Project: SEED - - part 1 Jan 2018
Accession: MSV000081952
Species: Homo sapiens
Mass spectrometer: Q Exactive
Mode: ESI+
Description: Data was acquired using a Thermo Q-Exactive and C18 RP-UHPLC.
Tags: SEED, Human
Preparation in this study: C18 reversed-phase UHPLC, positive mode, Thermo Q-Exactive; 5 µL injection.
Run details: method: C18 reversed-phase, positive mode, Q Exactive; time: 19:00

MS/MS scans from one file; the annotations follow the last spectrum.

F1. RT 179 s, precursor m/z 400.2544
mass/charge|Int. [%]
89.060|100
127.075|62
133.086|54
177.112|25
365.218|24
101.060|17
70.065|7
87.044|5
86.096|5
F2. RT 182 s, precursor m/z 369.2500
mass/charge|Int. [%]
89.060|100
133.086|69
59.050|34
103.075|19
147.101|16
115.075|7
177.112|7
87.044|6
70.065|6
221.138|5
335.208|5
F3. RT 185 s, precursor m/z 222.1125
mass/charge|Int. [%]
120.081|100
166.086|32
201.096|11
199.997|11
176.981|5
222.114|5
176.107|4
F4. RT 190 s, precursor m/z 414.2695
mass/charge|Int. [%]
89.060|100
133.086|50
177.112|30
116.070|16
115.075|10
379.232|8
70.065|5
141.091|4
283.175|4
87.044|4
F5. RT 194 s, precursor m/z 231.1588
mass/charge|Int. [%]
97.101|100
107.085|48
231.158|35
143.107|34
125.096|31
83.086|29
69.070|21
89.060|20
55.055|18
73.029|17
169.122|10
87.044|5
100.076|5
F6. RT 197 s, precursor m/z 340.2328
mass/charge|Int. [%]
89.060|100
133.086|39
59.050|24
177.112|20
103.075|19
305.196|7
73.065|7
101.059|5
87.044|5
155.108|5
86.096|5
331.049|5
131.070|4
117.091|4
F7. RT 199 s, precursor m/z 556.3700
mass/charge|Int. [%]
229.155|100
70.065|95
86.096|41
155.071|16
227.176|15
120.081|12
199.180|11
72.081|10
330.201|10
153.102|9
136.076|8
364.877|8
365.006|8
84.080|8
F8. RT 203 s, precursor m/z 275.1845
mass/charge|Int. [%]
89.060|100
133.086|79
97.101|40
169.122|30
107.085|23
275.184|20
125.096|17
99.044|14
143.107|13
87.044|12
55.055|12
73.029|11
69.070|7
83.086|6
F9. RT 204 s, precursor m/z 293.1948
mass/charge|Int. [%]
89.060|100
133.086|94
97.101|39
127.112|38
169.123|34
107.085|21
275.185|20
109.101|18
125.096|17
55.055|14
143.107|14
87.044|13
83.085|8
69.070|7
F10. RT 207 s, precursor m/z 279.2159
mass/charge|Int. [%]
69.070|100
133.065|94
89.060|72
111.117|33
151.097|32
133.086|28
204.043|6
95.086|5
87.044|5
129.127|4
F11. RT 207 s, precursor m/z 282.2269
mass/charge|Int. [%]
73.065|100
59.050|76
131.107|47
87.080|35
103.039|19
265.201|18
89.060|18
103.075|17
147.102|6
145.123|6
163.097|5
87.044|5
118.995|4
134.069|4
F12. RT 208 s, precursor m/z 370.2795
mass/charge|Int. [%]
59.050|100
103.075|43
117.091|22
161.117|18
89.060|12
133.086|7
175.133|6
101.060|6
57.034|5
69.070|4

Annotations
F1 (400.2544): Ion C17H38NO9+, likely [M+NH4]+ of C17H34O9; structure open. Estimated probability 0.96.
Peaks: m/z 87.044 C4H7O2+ | m/z 89.060 C4H9O2+ | m/z 101.060 C5H9O2+ | m/z 127.075 C7H11O2+ | m/z 133.086 C6H13O3+ | m/z 177.112 C8H17O4+ | m/z 365.218 C17H33O8+ loss of H2O + NH3
F2 (369.2500): Ion C17H37O8+, likely [M+H]+ of C17H36O8; structure open. Likely class: Organooxygen compounds. Estimated probability 0.96.
Peaks: m/z 59.050 C3H7O+ | m/z 87.044 C4H7O2+ | m/z 89.060 C4H9O2+ | m/z 103.075 C5H11O2+ | m/z 115.075 C6H11O2+ | m/z 133.086 C6H13O3+ | m/z 147.101 C7H15O3+ | m/z 177.112 C8H17O4+ | m/z 221.138 C10H21O5+
F3 (222.1125): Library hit: CCC(=O)NC(Cc1ccccc1)C(=O)O; C12H15NO3; [M+H]+.
Peaks: m/z 120.081 C8H10N+ phenylalanine immonium | m/z 166.086 C9H12NO2+ (*NC(Cc1ccccc1)C(=O)O) | m/z 176.107 C11H14NO+ loss of CH2O2 | m/z 222.114 C12H16NO3+ precursor
F4 (414.2695): Composition C18H40NO9+; not identified further.
Peaks: m/z 87.044 C4H7O2+ | m/z 89.060 C4H9O2+ | m/z 115.075 C6H11O2+ | m/z 133.086 C6H13O3+ | m/z 141.091 C8H13O2+ | m/z 177.112 C8H17O4+ | m/z 283.175 C12H27O7+ | m/z 379.232 C18H35O8+ loss of H2O + NH3
Candidates, with the chance of each: C=COCCOCCOCCOCCOCCOCCOCCOCCO as [M+NH4]+: 0.45 | NCCOCCOCCOCCOCCOCCOCCOCCOCCO as [M+H]+: 0.21 | CCCC(=O)OCCOCCOCCOCCOCCOCCOCCO as [M+NH4]+: 0.04 | none of these: 0.30
F5 (231.1588): Composition C12H23O4+; not identified further. Estimated probability 1.00.
Peaks: m/z 55.055 C4H7+ | m/z 69.070 C5H9+ | m/z 73.029 C3H5O2+ | m/z 83.086 C6H11+ | m/z 87.044 C4H7O2+ | m/z 89.060 C4H9O2+ | m/z 97.101 C7H13+ | m/z 107.085 C8H11+ | m/z 125.096 C8H13O+ | m/z 143.107 C8H15O2+ loss of C4H8O2 | m/z 169.122 C10H17O2+ loss of C2H6O2 | m/z 231.158 C12H23O4+ precursor
F6 (340.2328): Ion C15H34NO7+, likely [M+NH4]+ of C15H30O7; structure open.
Peaks: m/z 59.050 C3H7O+ | m/z 73.065 C4H9O+ | m/z 87.044 C4H7O2+ | m/z 89.060 C4H9O2+ | m/z 101.059 C5H9O2+ | m/z 103.075 C5H11O2+ | m/z 117.091 C6H13O2+ | m/z 131.070 C6H11O3+ | m/z 133.086 C6H13O3+ | m/z 177.112 C8H17O4+ | m/z 305.196 C15H29O6+ loss of H2O + NH3
Candidates for C15H30O7 [M+NH4]+, with the chance of each: C=CCOCCOCCOCCOCCOCCOCCO: 0.54 | C=C(C)OCCOCCOCCOCCOCCOCCO: 0.04 | none of these: 0.42
F7 (556.3700): Ion C27H50N5O7+, likely [M+H]+ of C27H49N5O7; structure open. Likely class: Polypeptides. Estimated probability 0.93.
Peaks: m/z 70.065 C4H8N+ | m/z 72.081 C4H10N+ | m/z 84.080 C5H10N+ | m/z 86.096 C5H12N+ | m/z 120.081 C8H10N+ | m/z 136.076 C8H10NO+ | m/z 153.102 C8H13N2O+ | m/z 155.071 C8H11O3+ | m/z 199.180 C11H23N2O+ | m/z 227.176 C12H23N2O2+ | m/z 229.155 C11H21N2O3+ | m/z 330.201 C15H28N3O5+
F8 (275.1845): Composition C14H27O5+; not identified further. Estimated probability 1.00.
Peaks: m/z 55.055 C4H7+ | m/z 69.070 C5H9+ | m/z 73.029 C3H5O2+ | m/z 83.086 C6H11+ | m/z 87.044 C4H7O2+ | m/z 89.060 C4H9O2+ | m/z 97.101 C7H13+ | m/z 99.044 C5H7O2+ | m/z 107.085 C8H11+ | m/z 125.096 C8H13O+ | m/z 133.086 C6H13O3+ | m/z 143.107 C8H15O2+ | m/z 169.122 C10H17O2+ | m/z 275.184 C14H27O5+ precursor
Candidates for C14H28O6 [M+H-H2O]+, with the chance of each: O=C(CCCCCCCO)OCCOCCOCCO (in silico): 0.09 | CCCCCC(O)CC(=O)OCCOCCOCCO (in silico): 0.04 | none of these: 0.87
F9 (293.1948): Ion C14H29O6+, likely [M+H]+ of C14H28O6; structure open. Estimated probability 0.94.
Peaks: m/z 55.055 C4H7+ | m/z 69.070 C5H9+ | m/z 83.085 C6H11+ | m/z 87.044 C4H7O2+ | m/z 89.060 C4H9O2+ | m/z 97.101 C7H13+ | m/z 107.085 C8H11+ | m/z 109.101 C8H13+ | m/z 125.096 C8H13O+ | m/z 127.112 C8H15O+ | m/z 133.086 C6H13O3+ | m/z 143.107 C8H15O2+ | m/z 275.185 C14H27O5+ loss of H2O
F10 (279.2159): Ion C14H31O5+, likely [M+H]+ of C14H30O5; structure open. Estimated probability 0.72.
Peaks: m/z 69.070 C5H9+ | m/z 87.044 C4H7O2+ | m/z 89.060 C4H9O2+ | m/z 95.086 C7H11+ | m/z 111.117 C8H15+ | m/z 129.127 C8H17O+ | m/z 133.086 C6H13O3+ | m/z 151.097 C6H15O4+
Candidates for C14H30O5 [M+H]+, with the chance of each: 8-[2-[2-(2-hydroxyethoxy)ethoxy]ethoxy]octan-1-ol, OCCCCCCCCOCCOCCOCCO: 0.16 | 1-[2-[2-(2-hydroxyethoxy)ethoxy]ethoxy]octan-2-ol, CCCCCCC(O)COCCOCCOCCO: 0.08 | none of these: 0.76
F11 (282.2269): Ion C13H32NO5+, likely [M+NH4]+ of C13H28O5; structure open. Likely class: Organooxygen compounds. Estimated probability 0.95.
Peaks: m/z 59.050 C3H7O+ | m/z 73.065 C4H9O+ | m/z 87.044 C4H7O2+ | m/z 87.080 C5H11O+ | m/z 89.060 C4H9O2+ | m/z 103.039 C4H7O3+ | m/z 103.075 C5H11O2+ | m/z 131.107 C7H15O2+ | m/z 145.123 C8H17O2+ | m/z 147.102 C7H15O3+ | m/z 265.201 C13H29O5+ loss of NH3
Candidates for C13H28O5 [M+NH4]+, with the chance of each: 3-[3-[3-(3-methoxypropoxy)propoxy]propoxy]propan-1-ol, COCCCOCCCOCCCOCCCO: 0.13 | CCOCCOCCCOCCCOCCOC (in silico): 0.05 | COCCCOCCCOCCCOCCOC (in silico): 0.03 | none of these: 0.79
F12 (370.2795): Ion C17H40NO7+, likely [M+NH4]+ of C17H36O7; structure open. Likely class: Organooxygen compounds. Estimated probability 0.96.
Peaks: m/z 57.034 C3H5O+ | m/z 59.050 C3H7O+ | m/z 69.070 C5H9+ | m/z 89.060 C4H9O2+ | m/z 101.060 C5H9O2+ | m/z 103.075 C5H11O2+ | m/z 117.091 C6H13O2+ | m/z 133.086 C6H13O3+ | m/z 161.117 C8H17O3+ | m/z 175.133 C9H19O3+
Candidates for C17H36O7 [M+NH4]+, with the chance of each: CC(O)COC(C)COC(C)COC(C)COC(C)COCCO (in silico): 0.10 | CC(CO)OCC(C)OCC(C)OCC(C)OCC(C)OCCO (in silico): 0.03 | none of these: 0.87
